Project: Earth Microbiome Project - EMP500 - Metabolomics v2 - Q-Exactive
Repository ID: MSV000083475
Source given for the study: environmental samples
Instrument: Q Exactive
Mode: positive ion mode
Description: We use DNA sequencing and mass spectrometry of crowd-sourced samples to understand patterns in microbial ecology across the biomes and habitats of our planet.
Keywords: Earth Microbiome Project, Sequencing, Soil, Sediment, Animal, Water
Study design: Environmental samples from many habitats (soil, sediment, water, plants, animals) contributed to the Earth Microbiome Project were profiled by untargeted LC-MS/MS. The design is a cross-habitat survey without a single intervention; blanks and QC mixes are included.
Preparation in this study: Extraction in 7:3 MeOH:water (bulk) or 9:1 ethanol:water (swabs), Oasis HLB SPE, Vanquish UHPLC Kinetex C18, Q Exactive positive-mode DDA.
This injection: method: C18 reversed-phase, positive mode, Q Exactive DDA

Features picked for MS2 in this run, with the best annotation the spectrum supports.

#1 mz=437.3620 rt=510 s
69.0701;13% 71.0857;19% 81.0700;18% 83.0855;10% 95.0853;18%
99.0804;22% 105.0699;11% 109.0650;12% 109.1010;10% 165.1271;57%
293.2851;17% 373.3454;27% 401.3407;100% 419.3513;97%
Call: Composition C27H49O4+; not identified further. (p = 0.99).
Annotated peaks: 69.0701 = C5H9+ | 71.0857 = C5H11+ | 81.0700 = C6H9+ | 83.0855 = C6H11+ | 95.0853 = C7H11+ | 99.0804 = C6H11O+ | 105.0699 = C8H9+ | 109.0650 = C7H9O+ | 109.1010 = C8H13+ | 165.1271 = C11H17O+ | 373.3454 = C26H45O+ loss of CH2O2 + H2O | 401.3407 = C27H45O2+ loss of 2 H2O | 419.3513 = C27H47O3+ loss of H2O

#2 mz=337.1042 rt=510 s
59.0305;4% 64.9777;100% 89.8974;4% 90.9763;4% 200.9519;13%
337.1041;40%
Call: No annotation.

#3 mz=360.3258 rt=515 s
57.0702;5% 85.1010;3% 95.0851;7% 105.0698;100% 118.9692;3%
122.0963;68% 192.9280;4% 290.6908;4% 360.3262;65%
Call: Ion C24H42NO+, likely [M+H]+ of C24H41NO; structure open. Likely class: Fatty Acyls. (p = 1.00).
Candidates for C24H41NO [M+H]+, with the chance of each: 0.30 C16 0 N-Acyl 2-phenylethylamine, CCCCCCCCCCCCCCCC(=O)NCCc1ccccc1 | 0.70 none of these
Annotated peaks: 57.0702 = C4H9+ | 95.0851 = C7H11+ | 105.0698 = C8H9+ | 122.0963 = C8H12N+ | 360.3262 = C24H42NO+ (precursor)

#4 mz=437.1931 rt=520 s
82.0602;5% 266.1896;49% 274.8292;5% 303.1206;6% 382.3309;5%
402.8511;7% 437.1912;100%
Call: No confident match or formula.

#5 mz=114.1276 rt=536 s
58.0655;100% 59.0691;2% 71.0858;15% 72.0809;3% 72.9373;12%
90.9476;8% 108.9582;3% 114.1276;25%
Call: Composition C7H16N+; not identified further. (p = 0.97).
Annotated peaks: 58.0655 = C3H8N+ loss of C4H8 | 71.0858 = C5H11+ loss of C2H5N | 114.1276 = C7H16N+ (precursor)

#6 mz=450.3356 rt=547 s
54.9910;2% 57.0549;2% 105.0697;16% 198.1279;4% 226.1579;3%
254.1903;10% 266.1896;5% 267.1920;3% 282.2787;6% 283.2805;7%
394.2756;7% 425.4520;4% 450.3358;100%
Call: Not annotated.

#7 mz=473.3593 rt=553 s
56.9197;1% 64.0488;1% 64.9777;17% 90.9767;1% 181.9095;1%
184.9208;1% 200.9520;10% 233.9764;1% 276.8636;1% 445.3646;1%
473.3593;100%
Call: Unassigned.

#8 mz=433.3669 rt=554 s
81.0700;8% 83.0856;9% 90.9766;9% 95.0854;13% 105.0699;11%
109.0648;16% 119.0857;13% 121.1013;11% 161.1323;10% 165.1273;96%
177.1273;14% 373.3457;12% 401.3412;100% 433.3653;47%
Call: Tentative composition C28H49O3+. (p = 0.80).
Annotated peaks: 81.0700 = C6H9+ | 83.0856 = C6H11+ | 95.0854 = C7H11+ | 105.0699 = C8H9+ | 109.0648 = C7H9O+ | 119.0857 = C9H11+ | 121.1013 = C9H13+ | 161.1323 = C12H17+ | 165.1273 = C11H17O+ | 177.1273 = C12H17O+ | 373.3457 = C26H45O+ loss of C2H4O2 | 401.3412 = C27H45O2+ loss of CH4O | 433.3653 = C28H49O3+ (precursor)

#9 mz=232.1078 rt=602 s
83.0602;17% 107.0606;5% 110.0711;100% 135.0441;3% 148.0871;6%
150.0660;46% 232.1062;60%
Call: No annotation.

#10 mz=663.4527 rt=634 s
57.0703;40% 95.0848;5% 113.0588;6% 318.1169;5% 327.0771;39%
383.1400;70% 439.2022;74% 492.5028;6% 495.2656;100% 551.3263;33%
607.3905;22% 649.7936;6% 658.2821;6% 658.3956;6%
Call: Unknown.

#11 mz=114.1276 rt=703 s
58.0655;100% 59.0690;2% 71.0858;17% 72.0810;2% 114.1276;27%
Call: Composition C7H16N+; not identified further. (p = 0.98).
Annotated peaks: 58.0655 = C3H8N+ loss of C4H8 | 71.0858 = C5H11+ loss of C2H5N | 114.1276 = C7H16N+ (precursor)
